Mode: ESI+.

{"id": "F1", "precursor_mz": 427.1567, "precursor_charge": "1+", "peaks": [[116.0708,7,"C5H10NO2+"],[134.0812,54,"C5H12NO3+"],[136.0618,100],[162.0410,58],[295.1147,28,"C10H19N2O8+ loss of C6H4N4"]]}
Annotation: Ion C16H23N6O8+, likely [M+H]+ of C16H22N6O8; structure open. Class: Purine nucleosides. Retention 6.0 min.
Possible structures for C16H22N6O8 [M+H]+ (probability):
- 0.10 COC(=O)C(NC(=O)Nc1ncnc2c1ncn2C1OC(CO)C(O)C1O)C(C)O (in silico)
- 0.08 CCC(O)C(NC(=O)Nc1ncnc2c1ncn2C1OC(CO)C(O)C1O)C(=O)O
- 0.82 other

{"id": "F2", "precursor_mz": 123.0919, "precursor_charge": "1+", "peaks": [[53.0395,2],[55.0551,5,"C4H7+ loss of C3H4N2"],[57.0707,3],[65.0395,3],[67.0550,23,"C5H7+ loss of C2H4N2"],[72.9380,6],[79.0551,8,"C6H7+ loss of CH4N2"],[80.0500,4,"C5H6N+ loss of C2H5N"],[81.0704,74,"C6H9+ loss of CH2N2"],[82.0658,3],[90.9485,2],[93.0706,5],[95.0496,22],[95.0860,31],[100.0251,3],[105.0704,4],[123.0923,100,"C7H11N2+ (precursor)"]]}
Annotation: Composition C7H11N2+; not identified further. Retention 5.8 min.

{"id": "F3", "precursor_mz": 211.1440, "precursor_charge": "1+", "peaks": [[57.0344,2,"C3H5O+ loss of C8H14N2O"],[69.0707,2,"C5H9+ loss of C6H10N2O2"],[70.0657,2,"C4H8N+ loss of C7H11NO2"],[72.0814,4,"C4H10N+ loss of C7H9NO2"],[83.0497,4,"C5H7O+ loss of C6H12N2O"],[84.0812,4,"C5H10N+ loss of C6H9NO2"],[86.0966,8,"C5H12N+ loss of C6H7NO2"],[95.0496,2,"C6H7O+ loss of C5H12N2O"],[100.0763,2,"C5H10NO+ loss of C6H9NO"],[110.0596,2,"C6H8NO+ loss of C5H11NO"],[113.0598,2,"C6H9O2+ loss of C5H10N2"],[114.0913,5,"C6H12NO+ loss of C5H7NO"],[125.0710,2,"C6H9N2O+ loss of C5H10O"],[125.1074,5,"C7H13N2+ loss of C4H6O2"],[137.1071,6,"C8H13N2+ loss of C3H6O2"],[141.1017,2,"C7H13N2O+ loss of C4H6O"],[147.0907,2],[151.1227,5,"C9H15N2+ loss of C2H4O2"],[152.1071,12,"C9H14NO+ loss of C2H5NO"],[152.9224,2],[161.9337,2],[165.0896,2],[165.1024,6,"C9H13N2O+ loss of C2H6O"],[165.1383,3,"C10H17N2+ loss of CH2O2"],[169.1332,4,"C9H17N2O+ loss of C2H2O"],[179.1179,10,"C10H15N2O+ loss of CH4O"],[193.0970,8],[193.1337,33,"C11H17N2O+ loss of H2O"],[211.1440,100,"C11H19N2O2+ (precursor)"]]}
Annotation: Composition C11H19N2O2+; not identified further. Retention 5.8 min.
Possible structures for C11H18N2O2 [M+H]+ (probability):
- 0.05 2-methyl-N-(2-oxoazepan-3-yl)but-2-enamide, CC=C(C)C(=O)NC1CCCCNC1=O
- 0.05 3-methyl-N-(2-oxoazepan-3-yl)but-2-enamide, CC(C)=CC(=O)NC1CCCCNC1=O
- 0.03 3-[[(Z)-4-oxopent-2-en-2-yl]amino]azepan-2-one, CC(=O)C=C(C)NC1CCCCNC1=O
- 0.87 other

{"id": "F4", "precursor_mz": 210.1599, "precursor_charge": "1+", "peaks": [[84.0813,20,"C5H10N+ loss of C6H10N2O"],[86.0969,25,"C5H12N+ loss of C6H8N2O"],[109.0763,6,"C6H9N2+ loss of C5H11NO"],[125.0711,6,"C6H9N2O+ loss of C5H11N"],[137.0709,42,"C7H9N2O+ loss of C4H11N"],[193.1335,100,"C11H17N2O+ loss of NH3"],[210.1601,39,"C11H20N3O+ (precursor)"]]}
Annotation: Ion C11H20N3O+, likely [M+H]+ of C11H19N3O; structure open. Retention 6.0 min.

{"id": "F5", "precursor_mz": 295.1144, "precursor_charge": "1+", "peaks": [[74.0606,4,"C3H8NO+"],[116.0708,9,"C5H10NO2+ loss of C6H5N5O2"],[134.0812,23,"C5H12NO3+ loss of C6H3N5O"],[136.0617,100],[162.0409,52,"C6H4N5O+ loss of C5H11NO3"]]}
Annotation: Ion C11H15N6O4+, likely [M+H]+ of C11H14N6O4; structure open. Retention 5.4 min.
Possible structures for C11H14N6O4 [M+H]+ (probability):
- 0.21 COC(=O)C(NC(=O)Nc1ncnc2nc[nH]c12)C(C)O (in silico)
- 0.79 other

{"id": "F6", "precursor_mz": 95.0859, "precursor_charge": "1+", "peaks": [[53.0394,4,"C4H5+ loss of C3H6"],[55.0550,22,"C4H7+ loss of C3H4"],[65.0392,3],[67.0549,68,"C5H7+ loss of C2H4"],[80.0626,2],[91.0547,2],[93.0703,12],[95.0860,100,"C7H11+ (precursor)"]]}
Annotation: Composition C7H11+; not identified further. Retention 5.6 min.
Possible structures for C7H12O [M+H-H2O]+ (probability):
- 0.13 2E,4Z-Heptadien-1-ol, CCC=CC=CCO
- 0.87 other

{"id": "F7", "precursor_mz": 109.1014, "precursor_charge": "1+", "peaks": [[53.0394,7,"C4H5+ loss of C4H8"],[55.0550,7,"C4H7+ loss of C4H6"],[65.0392,3],[67.0549,80,"C5H7+ loss of C3H6"],[67.9356,6],[69.0705,4,"C5H9+ loss of C3H4"],[79.0548,11,"C6H7+ loss of C2H6"],[81.0341,10],[81.0704,44,"C6H9+ loss of C2H4"],[91.0546,3],[94.0417,2],[107.0857,3],[109.1015,100,"C8H13+ (precursor)"]]}
Annotation: Composition C8H13+; not identified further. Retention 5.7 min.

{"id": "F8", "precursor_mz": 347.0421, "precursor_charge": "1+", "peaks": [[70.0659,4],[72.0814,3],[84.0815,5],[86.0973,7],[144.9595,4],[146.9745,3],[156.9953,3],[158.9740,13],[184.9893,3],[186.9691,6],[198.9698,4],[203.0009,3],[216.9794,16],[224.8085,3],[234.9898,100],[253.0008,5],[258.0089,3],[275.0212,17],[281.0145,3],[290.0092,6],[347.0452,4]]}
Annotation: Unknown. Retention 5.8 min.

{"id": "F9", "precursor_mz": 271.1648, "precursor_charge": "1+", "peaks": [[70.0658,22,"C4H8N+"],[84.0813,10,"C5H10N+ loss of C8H13NO4"],[112.0760,100,"C6H10NO+ loss of C7H13NO3"],[174.1125,12,"C8H16NO3+ loss of C5H7NO"],[225.1594,6,"C12H21N2O2+ loss of CH2O2"],[271.1654,17,"C13H23N2O4+ (precursor)"]]}
Annotation: Ion C13H23N2O4+, likely [M+H]+ of C13H22N2O4; structure open. Class: Carboxylic acids and derivatives. Retention 5.5 min.

{"id": "F10", "precursor_mz": 253.1544, "precursor_charge": "1+", "peaks": [[84.0813,7,"C5H10N+ loss of C8H11NO3"],[86.0968,8,"C5H12N+ loss of C8H9NO3"],[98.9845,6],[100.0760,3],[126.0913,3],[175.1231,17,"C11H15N2+ loss of C2H6O3"],[203.1179,25,"C12H15N2O+ loss of CH6O2"],[211.1442,4],[221.0930,10],[221.1280,18],[235.1440,100,"C13H19N2O2+ loss of H2O"],[253.1544,56,"C13H21N2O3+ (precursor)"]]}
Annotation: Ion C13H21N2O3+, likely [M+H]+ of C13H20N2O3; structure open. Retention 5.2 min.

{"id": "F11", "precursor_mz": 181.0970, "precursor_charge": "1+", "peaks": [[70.0658,2,"C4H8N+ loss of C5H5NO2"],[84.0449,3,"C4H6NO+ loss of C5H7NO"],[125.0711,31,"C6H9N2O+ loss of C3H4O"],[153.0659,3,"C7H9N2O2+ loss of C2H4"],[153.1022,14,"C8H13N2O+ loss of CO"],[181.0971,100,"C9H13N2O2+ (precursor)"]]}
Annotation: Composition C9H13N2O2+; not identified further. Retention 5.7 min.

{"id": "F12", "precursor_mz": 153.1021, "precursor_charge": "1+", "peaks": [[69.0705,2],[70.0657,2],[80.0502,3,"C5H6N+ loss of C3H7NO"],[82.0657,2,"C5H8N+ loss of C3H5NO"],[84.0814,2,"C5H10N+ loss of C3H3NO"],[86.0969,4,"C5H12N+ loss of C3HNO"],[95.0862,2],[97.0652,4,"C6H9O+ loss of C2H4N2"],[107.0860,2],[109.0765,2,"C6H9N2+ loss of C2H4O"],[109.1015,2],[110.0841,7],[123.0918,22,"C7H11N2+ loss of CH2O"],[125.1075,4,"C7H13N2+ loss of CO"],[135.0917,48,"C8H11N2+ loss of H2O"],[135.1166,2],[136.1122,11],[153.1023,100,"C8H13N2O+ (precursor)"]]}
Annotation: Composition C8H13N2O+; not identified further. Retention 5.6 min.

{"id": "F13", "precursor_mz": 230.0786, "precursor_charge": "1+", "peaks": [[62.0609,5,"C2H8NO+ loss of C9H5NaO2"],[69.0705,5,"C5H9+ loss of C6H4NNaO3"],[70.0659,9,"C4H8N+ loss of C7H5NaO3"],[72.0816,14,"C4H10N+ loss of C7H3NaO3"],[84.0817,12,"C5H10N+ loss of C6H3NaO3"],[86.0969,25],[100.0761,47,"C5H10NO+ loss of C6H3NaO2"],[110.0603,46,"C6H8NO+ loss of C5H5NaO2"],[112.1124,4],[114.0920,8],[121.0650,100,"C8H9O+ loss of C3H4NNaO2"],[131.0899,5],[141.8495,4],[145.0031,4],[160.0764,7,"C10H10NO+ loss of CH3NaO2"],[168.0494,8],[170.0814,7,"C8H12NO3+ loss of C3HNa"],[171.0920,10],[184.0964,7],[212.0696,6,"C11H11NNaO2+ loss of H2O"],[225.9549,4],[230.0797,75,"C11H13NNaO3+ (precursor)"]]}
Annotation: Composition C11H13NNaO3+; not identified further. Another ion of the same compound would help confirm this. Retention 5.4 min.

{"id": "F14", "precursor_mz": 190.0862, "precursor_charge": "1+", "peaks": [[73.0290,9],[118.0653,48,"C8H8N+ loss of C3H4O2"],[130.0652,100,"C9H8N+ loss of C2H4O2"],[144.0808,80,"C10H10N+ loss of CH2O2"],[160.0755,8,"C10H10NO+ loss of CH2O"],[162.0550,17],[172.0756,41,"C11H10NO+ loss of H2O"],[190.0860,34,"C11H12NO2+ (precursor)"]]}
Annotation: Level 3: related to the [M+H]+ ion of Indolelactic acid, O=C(O)C(O)Cc1c[nH]c2ccccc12, with -O (-15.9949 Da). So [M+H]+ of C11H11NO2. The link is tentative. Retention 5.8 min.

{"id": "F15", "precursor_mz": 225.1233, "precursor_charge": "1+", "peaks": [[84.0449,44,"C4H6NO+ loss of C7H11NO2"],[84.0813,6,"C5H10N+ loss of C6H7NO3"],[86.0969,100,"C5H12N+ loss of C6H5NO3"],[114.0915,13,"C6H12NO+ loss of C5H5NO2"],[129.0658,6,"C5H9N2O2+ loss of C6H8O"],[141.0657,5,"C6H9N2O2+ loss of C5H8O"],[152.1064,3],[179.1176,5,"C10H15N2O+ loss of CH2O2"],[183.0766,9,"C8H11N2O3+ loss of C3H6"],[193.1336,15],[197.1285,28,"C10H17N2O2+ loss of CO"],[207.1131,8,"C11H15N2O2+ loss of H2O"],[225.1238,20,"C11H17N2O3+ (precursor)"]]}
Annotation: Composition C11H17N2O3+; not identified further. Class: Carboxylic acids and derivatives. Retention 5.3 min.
Possible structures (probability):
- 0.14 Pyroglutamylleucine, CC(C)CC(NC(=O)C1CCC(=O)N1)C(=O)O as [M+H-H2O]+
- 0.13 CC(C)CC1NC(=O)C(CCC(=O)O)NC1=O as [M+H-H2O]+
- 0.03 CC(C)CC1NC(=O)C2CC(=O)CN2C1=O as [M+H]+ (in silico)
- 0.70 other

{"id": "F16", "precursor_mz": 261.1231, "precursor_charge": "1+", "peaks": [[70.0658,100,"C4H8N+ pyrrolinium (proline/pyrrolidine immonium)"],[98.0604,13,"C5H8NO+ loss of C9H9NO2"],[107.0495,22,"C7H7O+ hydroxybenzyl"],[136.0757,95,"C8H10NO+ tyrosine immonium"],[147.0440,6,"C9H7O2+ loss of C5H10N2O"],[154.0735,6],[155.0816,19,"C7H11N2O2+ (piece *C1N=C(O)C2CCCN2C1=O)"],[233.1287,11,"C13H17N2O2+ loss of CO"],[261.1230,56,"C14H17N2O3+ (precursor)"]]}
Annotation: [M+H]+, C14H16N2O3, O=C1C(Cc2ccc(O)cc2)N=C(O)C2CCCN12, cyclo(tyrosyl-prolyl) [level 2]. Compound class: Carboxylic acids and derivatives. Retention 5.4 min.

{"id": "F17", "precursor_mz": 109.1014, "precursor_charge": "1+", "peaks": [[53.0394,7,"C4H5+ loss of C4H8"],[55.0550,9,"C4H7+ loss of C4H6"],[65.0392,5,"C5H5+ loss of C3H8"],[67.0549,100,"C5H7+ loss of C3H6"],[67.9356,13],[69.0705,5,"C5H9+ loss of C3H4"],[79.0548,43,"C6H7+ loss of C2H6"],[81.0704,80,"C6H9+ loss of C2H4"],[91.0547,4],[94.0417,4],[109.1015,100,"C8H13+ (precursor)"]]}
Annotation: Composition C8H13+; not identified further. Retention 5.4 min.

{"id": "F18", "precursor_mz": 190.0861, "precursor_charge": "1+", "peaks": [[73.0289,8,"C3H5O2+ loss of C8H7N"],[118.0653,57,"C8H8N+ loss of C3H4O2"],[130.0652,100,"C9H8N+ loss of C2H4O2"],[144.0808,94,"C10H10N+ loss of CH2O2"],[160.0756,10,"C10H10NO+ loss of CH2O"],[162.0549,10,"C9H8NO2+ loss of C2H4"],[172.0756,46,"C11H10NO+ loss of H2O"],[190.0861,46,"C11H12NO2+ (precursor)"]]}
Annotation: Ion C11H12NO2+, likely [M+H]+ of C11H11NO2; structure open. Class: Indoles and derivatives. Retention 5.3 min.
Possible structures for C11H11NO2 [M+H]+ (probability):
- 0.16 2-hydroxy-3-(1H-indol-3-yl)propanal, O=CC(O)Cc1c[nH]c2ccccc12
- 0.05 2-hydroxy-3-(1H-indol-2-yl)propanal, O=CC(O)Cc1cc2ccccc2[nH]1
- 0.79 other

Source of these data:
Species: Caenorhabditis elegans
Acquired on: Q Exactive HF
Preparation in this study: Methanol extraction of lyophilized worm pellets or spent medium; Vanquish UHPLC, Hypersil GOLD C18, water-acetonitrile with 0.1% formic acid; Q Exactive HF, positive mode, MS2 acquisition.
This injection: material: spent medium (exo-metabolome); genotype: wild type (N2); method: MS2 acquisition: top5
Dataset: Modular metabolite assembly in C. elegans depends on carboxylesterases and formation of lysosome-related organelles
